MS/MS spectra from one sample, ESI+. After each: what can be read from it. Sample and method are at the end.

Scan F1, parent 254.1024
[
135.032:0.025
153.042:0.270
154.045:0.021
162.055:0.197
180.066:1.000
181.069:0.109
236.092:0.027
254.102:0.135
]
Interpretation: C12H16NO5+; most likely C12H15NO5 as [M+H]+. No structure assigned. Likely class: Carboxylic acids and derivatives. Confidence 1.00. Elutes at 3.1 min.
Candidates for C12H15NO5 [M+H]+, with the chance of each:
  0.18 CCOC(=O)C(C)Nc1cc(C(=O)O)ccc1O (in silico)
  0.82 not listed
Peak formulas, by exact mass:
  m/z 254.102 C12H16NO5+ precursor
  m/z 180.066 C9H10NO3+ loss of C3H6O2
  m/z 162.055 C9H8NO2+ loss of C3H8O3
  m/z 153.042 C7H7NO3+•

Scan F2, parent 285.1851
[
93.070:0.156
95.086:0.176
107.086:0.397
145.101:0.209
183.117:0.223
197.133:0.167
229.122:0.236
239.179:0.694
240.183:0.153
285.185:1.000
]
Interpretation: Composition C19H25O2+; not identified further. Confidence 1.00. Elutes at 3.1 min.
Peak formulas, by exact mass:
  m/z 285.185 C19H25O2+ precursor
  m/z 239.179 C18H23+ loss of CH2O2
  m/z 229.122 C15H17O2+ loss of C4H8
  m/z 197.133 C15H17+ loss of C4H8O2
  m/z 183.117 C14H15+
  m/z 145.101 C11H13+
  m/z 107.086 C8H11+
  m/z 95.086 C7H11+
  m/z 93.070 C7H9+

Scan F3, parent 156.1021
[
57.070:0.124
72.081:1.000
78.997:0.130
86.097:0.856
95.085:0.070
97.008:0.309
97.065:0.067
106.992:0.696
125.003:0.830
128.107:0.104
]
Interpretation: Composition C8H14NO2+; not identified further. Confidence 1.00. Elutes at 3.2 min.
Candidates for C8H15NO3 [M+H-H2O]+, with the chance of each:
  0.18 3-methyl-2-(propanoylamino)butanoic acid, CCC(=O)NC(C(=O)O)C(C)C
  0.82 not listed
Peak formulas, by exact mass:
  m/z 128.107 C7H14NO+ loss of CO
  m/z 97.065 C6H9O+ loss of C2H5NO
  m/z 95.085 C7H11+ loss of CH3NO2
  m/z 86.097 C5H12N+ loss of C3H2O2
  m/z 72.081 C4H10N+ loss of C4H4O2
  m/z 57.070 C4H9+ loss of C4H5NO2

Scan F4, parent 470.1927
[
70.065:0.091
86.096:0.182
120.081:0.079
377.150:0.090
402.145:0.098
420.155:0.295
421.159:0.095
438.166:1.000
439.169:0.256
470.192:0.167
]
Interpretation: C24H28N3O7+; most likely C24H27N3O7 as [M+H]+. No structure assigned. Confidence 0.94. Elutes at 3.1 min.
Peak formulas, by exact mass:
  m/z 470.192 C24H28N3O7+ precursor
  m/z 438.166 C23H24N3O6+ loss of CH4O
  m/z 420.155 C23H22N3O5+ loss of CH6O2
  m/z 402.145 C23H20N3O4+ loss of CH8O3
  m/z 377.150 C22H21N2O4+ loss of C2H7NO3
  m/z 120.081 C8H10N+
  m/z 86.096 C5H12N+
  m/z 70.065 C4H8N+

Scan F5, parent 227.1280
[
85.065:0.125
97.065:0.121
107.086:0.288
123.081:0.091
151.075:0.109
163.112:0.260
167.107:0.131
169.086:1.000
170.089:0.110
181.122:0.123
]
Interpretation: Composition C12H19O4+; not identified further. Confidence 1.00. Elutes at 3.1 min.
Peak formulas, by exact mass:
  m/z 181.122 C11H17O2+ loss of CH2O2
  m/z 169.086 C9H13O3+ loss of C3H6O
  m/z 167.107 C10H15O2+ loss of C2H4O2
  m/z 163.112 C11H15O+ loss of CH2O2 + H2O
  m/z 151.075 C9H11O2+ loss of C3H8O2
  m/z 123.081 C8H11O+
  m/z 107.086 C8H11+
  m/z 97.065 C6H9O+
  m/z 85.065 C5H9O+

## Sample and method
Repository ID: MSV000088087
